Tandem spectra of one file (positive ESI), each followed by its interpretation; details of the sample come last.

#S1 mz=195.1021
(71.050, 309) [C4H7O+]  (79.055, 76) [C6H7+]  (81.034, 89) [C5H5O+]  (89.060, 115)  (93.070, 93) [C7H9+]  (111.081, 93) [C7H11O+ loss of C4H4O2]  (125.060, 1000) [C7H9O2+ loss of C4H6O]  (135.045, 79) [C8H7O2+ loss of C3H8O]  (136.048, 149)  (153.091, 163) [C9H13O2+ loss of C2H2O].
Result: Ion formula C11H15O3+; adduct and structure open. Retention time: 2.3 min.

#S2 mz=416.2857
(59.050, 184) [C3H7O+]  (87.045, 104) [C4H7O2+]  (89.060, 1000) [C4H9O2+]  (103.076, 109) [C5H11O2+]  (133.086, 567) [C6H13O3+]  (147.102, 129) [C7H15O3+]  (177.113, 185) [C8H17O4+]  (191.129, 87) [C9H19O4+]  (341.217, 47)  (399.260, 239) [C18H39O9+ loss of NH3].
Result: C18H42NO9+; most likely C18H38O9 as [M+NH4]+. No structure assigned. Likely class: Organooxygen compounds. Retention time: 2.3 min.
Candidates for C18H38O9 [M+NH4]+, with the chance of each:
  CC(O)COC(C)COCCOCCOCCOCCOCCOCCO (in silico): 13%
  COCCOCCOCCOCCOCCOCCOCCOCCCO: 5%
  COCCOCCOCCOCCOCCOCCOCCOCCOC: 5%
  CC(CO)OCC(C)OCCOCCOCCOCCOCCOCCO (in silico): 3%
  not listed: 74%

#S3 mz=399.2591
(59.050, 224) [C3H7O+]  (70.066, 50)  (86.097, 46)  (87.045, 117) [C4H7O2+]  (89.060, 1000) [C4H9O2+]  (103.076, 130) [C5H11O2+]  (131.071, 43) [C6H11O3+]  (133.086, 573) [C6H13O3+]  (147.102, 102) [C7H15O3+]  (177.113, 181) [C8H17O4+].
Result: C18H39O9+; most likely C18H38O9 as [M+H]+. No structure assigned. Likely class: Organooxygen compounds. Retention time: 2.3 min.

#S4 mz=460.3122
(59.050, 177) [C3H7O+]  (73.029, 44) [C3H5O2+]  (87.045, 118) [C4H7O2+]  (89.060, 1000) [C4H9O2+]  (103.076, 79) [C5H11O2+]  (133.086, 595) [C6H13O3+]  (147.102, 78) [C7H15O3+]  (177.113, 193) [C8H17O4+]  (191.128, 74) [C9H19O4+]  (443.286, 176) [C20H43O10+ loss of NH3].
Result: C20H46NO10+; most likely C20H42O10 as [M+NH4]+. No structure assigned. Likely class: Organooxygen compounds. Retention time: 2.4 min.
Candidates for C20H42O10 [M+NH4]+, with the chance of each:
  CC(O)COC(C)COCCOCCOCCOCCOCCOCCOCCO (in silico): 9%
  CC(CO)OCC(C)OCCOCCOCCOCCOCCOCCOCCO (in silico): 6%
  not listed: 85%

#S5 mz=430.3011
(59.050, 385) [C3H7O+]  (87.045, 130) [C4H7O2+]  (89.060, 1000) [C4H9O2+]  (103.040, 84) [C4H7O3+]  (103.076, 217) [C5H11O2+]  (133.086, 570) [C6H13O3+]  (147.102, 220) [C7H15O3+]  (177.113, 108) [C8H17O4+]  (191.129, 125) [C9H19O4+]  (413.275, 205) [C19H41O9+ loss of NH3].
Result: C19H44NO9+; most likely C19H40O9 as [M+NH4]+. No structure assigned. Likely class: Organooxygen compounds. Retention time: 2.4 min.

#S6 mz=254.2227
(57.071, 40) [C4H9+]  (69.071, 19) [C5H9+]  (72.082, 91) [C4H10N+]  (82.066, 21) [C5H8N+]  (124.100, 23)  (126.128, 25) [C8H16N+]  (136.112, 55) [C9H14N+]  (153.139, 362) [C9H17N2+]  (170.166, 245) [C9H20N3+ loss of C5H8O]  (254.223, 1000) [C14H28N3O+ (precursor)].
Result: Level 4: C14H27N3O | [M+H]+. Retention time: 2.4 min.

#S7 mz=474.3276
(59.050, 383) [C3H7O+]  (73.029, 65) [C3H5O2+]  (87.045, 145) [C4H7O2+]  (89.060, 1000) [C4H9O2+]  (103.076, 143) [C5H11O2+]  (133.086, 550) [C6H13O3+]  (147.102, 180) [C7H15O3+]  (177.113, 167) [C8H17O4+]  (191.128, 136) [C9H19O4+]  (457.303, 133) [C21H45O10+ loss of NH3].
Result: C21H48NO10+; most likely C21H44O10 as [M+NH4]+. No structure assigned. Likely class: Organooxygen compounds. Retention time: 2.4 min.
Candidates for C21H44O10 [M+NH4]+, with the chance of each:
  CCOCCOCCOCCOCCOCCOCCOCCOCCOCCOC: 12%
  not listed: 88%

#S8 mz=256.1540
(60.045, 70) [C2H6NO+]  (88.076, 55) [C4H10NO+]  (109.065, 442) [C7H9O+]  (109.102, 183) [C8H13+]  (136.113, 128) [C9H14N+]  (137.097, 535) [C9H13O+]  (154.123, 1000) [C9H16NO+]  (178.123, 49) [C11H16NO+ loss of C2H6O3]  (196.134, 691) [C11H18NO2+ loss of C2H4O2]  (214.144, 107) [C11H20NO3+ loss of C2H2O].
Result: Ion formula C13H22NO4+; adduct and structure open. Retention time: 2.5 min.

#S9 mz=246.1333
(55.019, 270) [C3H3O+]  (58.066, 58) [C3H8N+]  (84.045, 498) [C4H6NO+]  (100.040, 228) [C4H6NO2+]  (102.056, 830) [C4H8NO2+]  (154.050, 73)  (158.118, 175) [C8H16NO2+ loss of C3H4O3]  (172.061, 1000) [C7H10NO4+ loss of C4H10O]  (218.140, 194) [C10H20NO4+ loss of CO]  (228.124, 101) [C11H18NO4+ loss of H2O].
Result: C11H20NO5+; most likely C11H19NO5 as [M+H]+. No structure assigned. Likely class: Carboxylic acids and derivatives. Retention time: 2.5 min.

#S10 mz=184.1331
(55.055, 51) [C4H7+]  (57.071, 62) [C4H9+]  (71.086, 10) [C5H11+]  (72.082, 132) [C4H10N+]  (83.050, 114) [C5H7O+]  (100.076, 94) [C5H10NO+ loss of C5H8O]  (139.076, 31) [C8H11O2+ loss of C2H7N]  (156.103, 38) [C8H14NO2+ loss of C2H4]  (156.139, 189) [C9H18NO+ loss of CO]  (184.134, 1000) [C10H18NO2+ (precursor)].
Result: Ion formula C10H18NO2+; adduct and structure open. Retention time: 2.5 min.

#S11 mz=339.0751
(65.039, 87) [C5H5+]  (120.045, 78) [C7H6NO+]  (148.051, 69) [C7H6N3O+]  (154.061, 341) [C6H8N3O2+]  (155.069, 242) [C6H9N3O2+•]  (156.077, 251) [C6H10N3O2+]  (157.049, 74) [C5H7N3O3+•]  (184.007, 98) [C7H6NO3S+]  (273.098, 64)  (339.076, 1000) [C13H15N4O5S+ (precursor)].
Result: C13H15N4O5S+; most likely C13H14N4O5S as [M+H]+. No structure assigned. Likely class: Benzene and substituted derivatives. Retention time: 2.5 min.
Candidates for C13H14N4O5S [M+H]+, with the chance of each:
  COc1cc(NS(=O)(=O)c2ccc(NC=O)cc2)nc(OC)n1: 49%
  COc1cc(OC)nc(NS(=O)(=O)c2ccc(NC=O)cc2)n1 (in silico): 6%
  not listed: 45%

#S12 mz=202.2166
(57.071, 142) [C4H9+]  (70.001, 47)  (72.082, 295) [C4H10N+]  (86.097, 58) [C5H12N+]  (100.113, 245) [C6H14N+]  (115.965, 117)  (118.087, 72)  (142.159, 1000) [C9H20N+ loss of C3H8O]  (184.207, 58) [C12H26N+ loss of H2O]  (202.217, 832) [C12H28NO+ (precursor)].
Result: C12H28NO+; most likely C12H27NO as [M+H]+. No structure assigned. Likely class: Organonitrogen compounds. Retention time: 2.5 min.

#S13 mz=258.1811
(57.071, 495) [C4H9+]  (72.082, 1000) [C4H10N+]  (73.066, 973) [C4H9O+]  (82.066, 244) [C5H8N+]  (83.050, 375) [C5H7O+]  (98.061, 326) [C5H8NO+]  (143.071, 368) [C7H11O3+]  (154.123, 339) [C9H16NO+]  (181.134, 577) [C10H17N2O+ loss of C2H7NO2]  (241.157, 426) [C12H21N2O3+ loss of NH3].
Result: C12H24N3O3+; most likely C12H20N2O3 as [M+NH4]+. No structure assigned. Retention time: 2.6 min.

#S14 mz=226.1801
(55.055, 255) [C4H7+]  (69.071, 207) [C5H9+]  (81.071, 322) [C6H9+]  (83.086, 327) [C6H11+]  (95.086, 271) [C7H11+]  (127.013, 321)  (163.149, 249) [C12H19+ loss of CH5NO2]  (180.175, 447) [C12H22N+ loss of CH2O2]  (209.055, 219)  (226.181, 1000) [C13H24NO2+ (precursor)].
Result: Ion formula C13H24NO2+; adduct and structure open. Retention time: 2.6 min.

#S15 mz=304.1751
(67.055, 112) [C5H7+]  (79.055, 95) [C6H7+]  (81.071, 172) [C6H9+]  (93.071, 280) [C7H9+]  (113.060, 316) [C6H9O2+]  (121.102, 979) [C9H13+]  (149.097, 95) [C10H13O+]  (167.107, 642) [C10H15O2+]  (185.118, 90) [C10H17O3+]  (227.128, 1000) [C12H19O4+ loss of C2H7NO2].
Result: Ion formula C14H26NO6+; adduct and structure open. Retention time: 2.6 min.

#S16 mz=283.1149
(57.071, 54) [C4H9+]  (72.082, 69)  (81.071, 196) [C6H9+]  (95.086, 69) [C7H11+]  (177.089, 409) [C9H14NaO2+]  (207.099, 94)  (208.884, 58)  (223.095, 161) [C10H16NaO4+ loss of C2H4O2]  (231.900, 56)  (283.116, 1000) [C12H20NaO6+ (precursor)].
Result: C12H20NaO6+; most likely C12H20O6 as [M+Na]+. No structure assigned. Retention time: 2.6 min.

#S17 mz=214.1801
(61.011, 199)  (67.055, 357) [C5H7+]  (69.071, 272) [C5H9+]  (79.022, 260)  (81.071, 470) [C6H9+]  (83.086, 187) [C6H11+]  (95.086, 1000) [C7H11+]  (109.102, 280) [C8H13+]  (161.133, 351) [C12H17+ loss of 2 H2O + NH3]  (191.147, 223).
Result: Ion formula C12H24NO2+; adduct and structure open. Retention time: 2.7 min.

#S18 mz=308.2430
(57.034, 1000) [C3H5O+]  (59.050, 366) [C3H7O+]  (72.081, 57)  (81.071, 77) [C6H9+]  (99.081, 197) [C6H11O+]  (101.097, 64) [C6H13O+]  (115.076, 110) [C6H11O2+]  (117.091, 77) [C6H13O2+]  (157.123, 453) [C9H17O2+]  (291.218, 253) [C15H31O5+ loss of NH3].
Result: Ion formula C15H34NO5+; adduct and structure open. Retention time: 2.7 min.

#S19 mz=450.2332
(55.055, 50) [C4H7+]  (91.055, 339) [C7H7+]  (93.071, 58) [C7H9+]  (105.070, 1000) [C8H9+]  (119.086, 553) [C9H11+]  (133.102, 627) [C10H13+]  (147.081, 245) [C10H11O+]  (193.123, 389) [C12H17O2+]  (253.144, 43)  (373.186, 125).
Result: C20H36NO10+; most likely C20H32O10 as [M+NH4]+. No structure assigned. Likely class: Carboxylic acids and derivatives. Retention time: 2.8 min.
Candidates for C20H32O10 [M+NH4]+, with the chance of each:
  5,6,7,8-tetraacetyloxydodecanoic acid, CCCCC(OC(C)=O)C(OC(C)=O)C(OC(C)=O)C(CCCC(=O)O)OC(C)=O: 8%
  CC(=O)OCCC(CC(CC(CC(C)OC(C)=O)OC(C)=O)OC(C)=O)OC(C)=O (in silico): 4%
  not listed: 88%

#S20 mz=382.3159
(57.034, 18)  (57.071, 151) [C4H9+]  (59.050, 1000) [C3H7O+]  (101.097, 21)  (115.112, 139) [C7H15O+]  (117.092, 69) [C6H13O2+]  (173.154, 213) [C10H21O2+]  (175.133, 20)  (231.196, 21)  (365.290, 100).
Result: C19H44NO6+; most likely C19H40O6 as [M+NH4]+. No structure assigned. Likely class: Organooxygen compounds. Retention time: 2.9 min.
Candidates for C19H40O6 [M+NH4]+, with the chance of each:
  5,8,11,14-tetramethyl-4,7,10,13,16-pentaoxaicosan-2-ol, CCCCOCC(C)OCC(C)OCC(C)OCC(C)OCC(C)O: 21%
  CCCCOC(C)COC(C)COC(C)COC(C)COC(C)CO: 10%
  CC(C)COC(C)COC(C)COC(C)COC(C)COC(C)CO: 6%
  not listed: 63%

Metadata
Sample origin: Mus musculus
MS platform: Q Exactive Plus
Extract: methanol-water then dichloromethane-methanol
Treatment: uninfected control
Health: healthy
Method: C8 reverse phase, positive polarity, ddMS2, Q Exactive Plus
Latitude and longitude as deposited: 35.19 N, 97.44 W
Material: plasma
Title: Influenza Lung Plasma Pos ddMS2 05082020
